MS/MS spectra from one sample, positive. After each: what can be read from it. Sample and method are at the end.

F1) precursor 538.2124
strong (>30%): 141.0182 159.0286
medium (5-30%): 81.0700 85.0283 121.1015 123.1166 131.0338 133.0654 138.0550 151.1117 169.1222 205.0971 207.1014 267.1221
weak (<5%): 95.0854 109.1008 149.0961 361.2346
C22H36NO14+; most likely C22H32O14 as [M+NH4]+. No structure assigned. Eluted at 3.8 min.
Peak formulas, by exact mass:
81.0700 = C6H9+
85.0283 = C4H5O2+
95.0854 = C7H11+
109.1008 = C8H13+
121.1015 = C9H13+
123.1166 = C9H15+
131.0338 = C5H7O4+
133.0654 = C9H9O+
141.0182 = C6H5O4+
149.0961 = C10H13O+
151.1117 = C10H15O+
159.0286 = C6H7O5+
169.1222 = C10H17O2+
207.1014 = C12H15O3+
267.1221 = C14H19O5+

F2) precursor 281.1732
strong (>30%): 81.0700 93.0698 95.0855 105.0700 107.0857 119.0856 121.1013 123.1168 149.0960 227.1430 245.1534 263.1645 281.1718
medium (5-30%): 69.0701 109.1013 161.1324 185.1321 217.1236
The ion is C16H25O4+. Eluted at 3.8 min.
Chance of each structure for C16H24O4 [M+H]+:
18% CC1CCCC=CC2CC(O)CC2C(O)C=CC(=O)O1
82% other
Peak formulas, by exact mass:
69.0701 = C5H9+
81.0700 = C6H9+
93.0698 = C7H9+
95.0855 = C7H11+
105.0700 = C8H9+
107.0857 = C8H11+
109.1013 = C8H13+
119.0856 = C9H11+
121.1013 = C9H13+
123.1168 = C9H15+
149.0960 = C10H13O+
161.1324 = C12H17+
185.1321 = C14H17+
227.1430 = C16H19O+
245.1534 = C16H21O2+
263.1645 = C16H23O3+
281.1718 = precursor

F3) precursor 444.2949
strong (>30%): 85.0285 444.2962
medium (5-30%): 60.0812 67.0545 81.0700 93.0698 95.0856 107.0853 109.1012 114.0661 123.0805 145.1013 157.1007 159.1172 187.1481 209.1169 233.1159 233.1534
The ion is C23H42NO7+. Eluted at 3.8 min.
Peak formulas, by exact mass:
60.0812 = C3H10N+
67.0545 = C5H7+
81.0700 = C6H9+
85.0285 = C4H5O2+
93.0698 = C7H9+
95.0856 = C7H11+
107.0853 = C8H11+
109.1012 = C8H13+
123.0805 = C8H11O+
145.1013 = C11H13+
157.1007 = C12H13+
159.1172 = C12H15+
187.1481 = C14H19+
209.1169 = C12H17O3+
233.1534 = C15H21O2+
444.2962 = precursor

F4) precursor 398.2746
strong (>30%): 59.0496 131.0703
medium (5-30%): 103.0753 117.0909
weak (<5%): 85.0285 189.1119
C18H40NO8+; most likely C18H36O8 as [M+NH4]+. No structure assigned. Likely class: Organooxygen compounds. Eluted at 3.8 min.
Chance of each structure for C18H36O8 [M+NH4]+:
20% CC(O)COC(C)COC(C)COC(C)COC(C)COC(C)C(=O)O (in silico)
3% CC(O)COC(C)COC(C)COC(C)C(=O)OC(C)COC(C)CO
77% other
Peak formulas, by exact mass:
59.0496 = C3H7O+
85.0285 = C4H5O2+
103.0753 = C5H11O2+
117.0909 = C6H13O2+
131.0703 = C6H11O3+

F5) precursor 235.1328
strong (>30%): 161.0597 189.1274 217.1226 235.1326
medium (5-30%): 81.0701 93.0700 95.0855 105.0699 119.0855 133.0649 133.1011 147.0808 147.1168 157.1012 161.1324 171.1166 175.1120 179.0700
The ion is C14H19O3+. Eluted at 3.9 min.
Peak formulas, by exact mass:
81.0701 = C6H9+
93.0700 = C7H9+
95.0855 = C7H11+
105.0699 = C8H9+
119.0855 = C9H11+
133.0649 = C9H9O+
133.1011 = C10H13+
147.0808 = C10H11O+
147.1168 = C11H15+
157.1012 = C12H13+
161.0597 = C10H9O2+
161.1324 = C12H17+
171.1166 = C13H15+
175.1120 = C12H15O+
179.0700 = C10H11O3+
189.1274 = C13H17O+
217.1226 = C14H17O2+
235.1326 = precursor

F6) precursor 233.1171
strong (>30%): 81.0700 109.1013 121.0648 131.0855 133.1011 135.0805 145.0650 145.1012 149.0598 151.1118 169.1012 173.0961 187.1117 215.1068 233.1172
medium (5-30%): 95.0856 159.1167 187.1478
The ion is C14H17O3+. Eluted at 4.0 min.
Peak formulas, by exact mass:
81.0700 = C6H9+
95.0856 = C7H11+
109.1013 = C8H13+
121.0648 = C8H9O+
131.0855 = C10H11+
133.1011 = C10H13+
135.0805 = C9H11O+
145.0650 = C10H9O+
145.1012 = C11H13+
149.0598 = C9H9O2+
151.1118 = C10H15O+
159.1167 = C12H15+
169.1012 = C13H13+
173.0961 = C12H13O+
187.1117 = C13H15O+
215.1068 = C14H15O2+
233.1172 = precursor

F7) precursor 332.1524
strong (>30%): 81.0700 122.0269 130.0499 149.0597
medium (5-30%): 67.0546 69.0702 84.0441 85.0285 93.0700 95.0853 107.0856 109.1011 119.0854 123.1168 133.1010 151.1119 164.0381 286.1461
C15H26NO5S+; most likely C15H25NO5S as [M+H]+. No structure assigned. Likely class: Carboxylic acids and derivatives. Eluted at 4.0 min.
Peak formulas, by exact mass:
67.0546 = C5H7+
69.0702 = C5H9+
81.0700 = C6H9+
84.0441 = C4H6NO+
85.0285 = C4H5O2+
93.0700 = C7H9+
95.0853 = C7H11+
107.0856 = C8H11+
109.1011 = C8H13+
119.0854 = C9H11+
122.0269 = C3H8NO2S+
123.1168 = C9H15+
130.0499 = C5H8NO3+
133.1010 = C10H13+
149.0597 = C9H9O2+
151.1119 = C10H15O+
164.0381 = C5H10NO3S+
286.1461 = C14H24NO3S+

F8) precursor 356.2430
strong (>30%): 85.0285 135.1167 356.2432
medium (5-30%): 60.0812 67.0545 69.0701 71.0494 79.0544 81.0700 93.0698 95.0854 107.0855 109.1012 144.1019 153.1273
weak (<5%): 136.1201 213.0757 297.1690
C19H34NO5+; most likely C19H33NO5 as [M+H]+. No structure assigned. Eluted at 4.0 min.
Peak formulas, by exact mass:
60.0812 = C3H10N+
67.0545 = C5H7+
69.0701 = C5H9+
71.0494 = C4H7O+
79.0544 = C6H7+
81.0700 = C6H9+
85.0285 = C4H5O2+
93.0698 = C7H9+
95.0854 = C7H11+
107.0855 = C8H11+
109.1012 = C8H13+
135.1167 = C10H15+
144.1019 = C7H14NO2+
153.1273 = C10H17O+
213.0757 = C10H13O5+
297.1690 = C16H25O5+
356.2432 = precursor

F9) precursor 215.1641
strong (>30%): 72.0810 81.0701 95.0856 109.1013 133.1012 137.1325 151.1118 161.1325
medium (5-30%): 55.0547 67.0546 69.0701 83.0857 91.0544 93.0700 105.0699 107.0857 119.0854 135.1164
C12H23O3+; most likely C12H22O3 as [M+H]+. No structure assigned. Eluted at 4.0 min.
Peak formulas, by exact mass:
55.0547 = C4H7+
67.0546 = C5H7+
69.0701 = C5H9+
81.0701 = C6H9+
83.0857 = C6H11+
91.0544 = C7H7+
93.0700 = C7H9+
95.0856 = C7H11+
105.0699 = C8H9+
107.0857 = C8H11+
109.1013 = C8H13+
119.0854 = C9H11+
133.1012 = C10H13+
135.1164 = C10H15+
137.1325 = C10H17+
151.1118 = C10H15O+
161.1325 = C12H17+

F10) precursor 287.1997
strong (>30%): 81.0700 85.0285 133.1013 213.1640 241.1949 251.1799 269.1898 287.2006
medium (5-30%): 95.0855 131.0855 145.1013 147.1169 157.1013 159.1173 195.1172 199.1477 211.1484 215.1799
The ion is C19H27O2+. Eluted at 4.0 min.
Peak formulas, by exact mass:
81.0700 = C6H9+
85.0285 = C4H5O2+
95.0855 = C7H11+
131.0855 = C10H11+
133.1013 = C10H13+
145.1013 = C11H13+
147.1169 = C11H15+
157.1013 = C12H13+
159.1173 = C12H15+
199.1477 = C15H19+
211.1484 = C16H19+
213.1640 = C16H21+
215.1799 = C16H23+
241.1949 = C18H25+
251.1799 = C19H23+
269.1898 = C19H25O+
287.2006 = precursor

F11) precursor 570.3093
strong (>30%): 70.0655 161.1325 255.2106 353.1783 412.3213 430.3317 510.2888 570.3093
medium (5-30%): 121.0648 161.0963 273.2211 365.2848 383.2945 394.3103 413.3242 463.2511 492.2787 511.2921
C29H48NO8S+; most likely C29H47NO8S as [M+H]+. No structure assigned. Likely class: Steroids and steroid derivatives. Eluted at 4.0 min.
Peak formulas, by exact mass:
70.0655 = C4H8N+
121.0648 = C8H9O+
161.0963 = C11H13O+
161.1325 = C12H17+
255.2106 = C19H27+
273.2211 = C19H29O+
353.1783 = C19H29O4S+
365.2848 = C26H37O+
383.2945 = C26H39O2+
394.3103 = C27H40NO+
412.3213 = C27H42NO2+
430.3317 = C27H44NO3+
463.2511 = C26H39O5S+
492.2787 = C27H42NO5S+
510.2888 = C27H44NO6S+
570.3093 = precursor

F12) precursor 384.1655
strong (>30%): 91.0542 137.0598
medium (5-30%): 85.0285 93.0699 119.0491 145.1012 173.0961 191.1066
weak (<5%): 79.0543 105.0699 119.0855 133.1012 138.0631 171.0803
C18H26NO8+; most likely C18H22O8 as [M+NH4]+. No structure assigned. Eluted at 4.0 min.
Peak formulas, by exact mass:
85.0285 = C4H5O2+
91.0542 = C7H7+
93.0699 = C7H9+
119.0491 = C8H7O+
137.0598 = C8H9O2+
145.1012 = C11H13+
171.0803 = C12H11O+
173.0961 = C12H13O+
191.1066 = C12H15O2+

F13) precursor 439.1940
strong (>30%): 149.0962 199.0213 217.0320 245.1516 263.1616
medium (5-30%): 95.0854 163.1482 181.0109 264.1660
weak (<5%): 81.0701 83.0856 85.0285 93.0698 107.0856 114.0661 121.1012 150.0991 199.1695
C20H32NaO9+; most likely C20H32O9 as [M+Na]+. No structure assigned. Eluted at 4.1 min.
Peak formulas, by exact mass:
81.0701 = C6H9+
93.0698 = C7H9+
95.0854 = C7H11+
149.0962 = C10H13O+
163.1482 = C12H19+
181.0109 = C6H6NaO5+
199.0213 = C6H8NaO6+
199.1695 = C12H23O2+
217.0320 = C6H10NaO7+
245.1516 = C14H22NaO2+
263.1616 = C14H24NaO3+

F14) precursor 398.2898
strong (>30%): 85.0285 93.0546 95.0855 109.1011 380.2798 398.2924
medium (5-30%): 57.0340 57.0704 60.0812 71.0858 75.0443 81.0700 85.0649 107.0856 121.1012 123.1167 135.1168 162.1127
acylcarnitine; CAR 15:2;O; C22H39NO5; [M+H]+. Eluted at 4.1 min.
Peak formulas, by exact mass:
57.0340 = C3H5O+
57.0704 = C4H9+
60.0812 = C3H10N+
71.0858 = C5H11+
75.0443 = C3H7O2+
81.0700 = C6H9+
85.0285 = C4H5O2+
85.0649 = C5H9O+
93.0546 = C3H9O3+
95.0855 = C7H11+
107.0856 = C8H11+
109.1011 = C8H13+
121.1012 = C9H13+
123.1167 = C9H15+
135.1168 = C10H15+
162.1127 = C7H16NO3+
380.2798 = C22H38NO4+
398.2924 = precursor

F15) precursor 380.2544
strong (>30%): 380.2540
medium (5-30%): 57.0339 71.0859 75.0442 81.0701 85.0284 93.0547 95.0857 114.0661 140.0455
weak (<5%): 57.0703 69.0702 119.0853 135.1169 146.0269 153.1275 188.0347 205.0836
Formula C20H33N3O4 ([M+H]+), rings plus double bonds: 6. No structure assigned. Eluted at 4.1 min.
Peak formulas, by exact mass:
57.0339 = C3H5O+
57.0703 = C4H9+
69.0702 = C5H9+
71.0859 = C5H11+
75.0442 = C3H7O2+
81.0701 = C6H9+
85.0284 = C4H5O2+
93.0547 = C3H9O3+
95.0857 = C7H11+
114.0661 = C4H8N3O+
119.0853 = C9H11+
135.1169 = C10H15+
140.0455 = C5H6N3O2+
153.1275 = C10H17O+
188.0347 = C10H6NO3+
205.0836 = C10H11N3O2+•
380.2540 = precursor

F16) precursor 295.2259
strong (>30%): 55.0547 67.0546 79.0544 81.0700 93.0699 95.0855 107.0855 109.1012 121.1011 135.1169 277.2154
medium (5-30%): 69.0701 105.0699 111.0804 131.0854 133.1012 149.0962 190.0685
The ion is C18H31O3+. Eluted at 4.1 min.
Peak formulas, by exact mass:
55.0547 = C4H7+
67.0546 = C5H7+
69.0701 = C5H9+
79.0544 = C6H7+
81.0700 = C6H9+
93.0699 = C7H9+
95.0855 = C7H11+
105.0699 = C8H9+
107.0855 = C8H11+
109.1012 = C8H13+
111.0804 = C7H11O+
121.1011 = C9H13+
131.0854 = C10H11+
133.1012 = C10H13+
135.1169 = C10H15+
149.0962 = C10H13O+
277.2154 = C18H29O2+

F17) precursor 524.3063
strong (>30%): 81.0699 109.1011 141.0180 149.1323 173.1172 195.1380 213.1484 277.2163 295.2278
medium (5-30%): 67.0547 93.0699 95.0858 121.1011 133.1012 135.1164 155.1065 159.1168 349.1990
C24H46NO11+; most likely C24H42O11 as [M+NH4]+. No structure assigned. Likely class: Fatty Acyls. Eluted at 4.1 min.
Peak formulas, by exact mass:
67.0547 = C5H7+
81.0699 = C6H9+
93.0699 = C7H9+
95.0858 = C7H11+
109.1011 = C8H13+
121.1011 = C9H13+
133.1012 = C10H13+
135.1164 = C10H15+
141.0180 = C6H5O4+
149.1323 = C11H17+
155.1065 = C9H15O2+
159.1168 = C12H15+
173.1172 = C9H17O3+
195.1380 = C12H19O2+
213.1484 = C12H21O3+
277.2163 = C18H29O2+
295.2278 = C18H31O3+

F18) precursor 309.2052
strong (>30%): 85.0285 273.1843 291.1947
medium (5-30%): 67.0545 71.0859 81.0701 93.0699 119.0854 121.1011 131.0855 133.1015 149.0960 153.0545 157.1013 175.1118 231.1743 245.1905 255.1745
The ion is C18H29O4+. Eluted at 4.1 min.
Peak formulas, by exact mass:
67.0545 = C5H7+
71.0859 = C5H11+
81.0701 = C6H9+
85.0285 = C4H5O2+
93.0699 = C7H9+
119.0854 = C9H11+
121.1011 = C9H13+
131.0855 = C10H11+
133.1015 = C10H13+
149.0960 = C10H13O+
153.0545 = C8H9O3+
157.1013 = C12H13+
175.1118 = C12H15O+
231.1743 = C16H23O+
245.1905 = C17H25O+
255.1745 = C18H23O+
273.1843 = C18H25O2+
291.1947 = C18H27O3+

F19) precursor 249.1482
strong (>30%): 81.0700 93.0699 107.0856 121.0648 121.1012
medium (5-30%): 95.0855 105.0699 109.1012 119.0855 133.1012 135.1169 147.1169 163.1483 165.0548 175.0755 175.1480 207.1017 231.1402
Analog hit: 7alpha-Hydroxydehydrocostus lactone | C=C1CCC2(O)C(=C)C(=O)OC2C2C(=C)CCC12 | [M+H]+ | delta +2.0157 | +H2. (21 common, 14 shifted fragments) Likely C15H20O3, observed as [M+H]+. The scaffold is a hypothesis. Eluted at 4.2 min.
Peak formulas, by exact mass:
81.0700 = C6H9+
93.0699 = C7H9+
95.0855 = C7H11+
105.0699 = C8H9+
107.0856 = C8H11+
109.1012 = C8H13+
119.0855 = C9H11+
121.0648 = C8H9O+
121.1012 = C9H13+
133.1012 = C10H13+
135.1169 = C10H15+
147.1169 = C11H15+
175.1480 = C13H19+

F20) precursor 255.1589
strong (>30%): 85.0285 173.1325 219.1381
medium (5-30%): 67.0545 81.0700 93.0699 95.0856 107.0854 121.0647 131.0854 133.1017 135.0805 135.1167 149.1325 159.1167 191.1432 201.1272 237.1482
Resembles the [M+H-H2O]+ spectrum of FA 18:2;O3 (m/z 311.2217); the precursor differs by -C4H8. (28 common, 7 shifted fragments) Ion formula C14H23O4+. Treat the relationship as a lead only. Eluted at 4.2 min.
Peak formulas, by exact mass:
67.0545 = C5H7+
81.0700 = C6H9+
93.0699 = C7H9+
95.0856 = C7H11+
107.0854 = C8H11+
121.0647 = C8H9O+
131.0854 = C10H11+
133.1017 = C10H13+
135.0805 = C9H11O+
135.1167 = C10H15+
149.1325 = C11H17+
159.1167 = C12H15+
173.1325 = C13H17+
201.1272 = C14H17O+
219.1381 = C14H19O2+
237.1482 = C14H21O3+

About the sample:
Organism or sample type: Homo sapiens
Acquired on: Q Exactive
Method: C18 RP-UHPLC, positive mode, Q Exactive
Material: urine
Dataset: IIN - Seed Urine Data
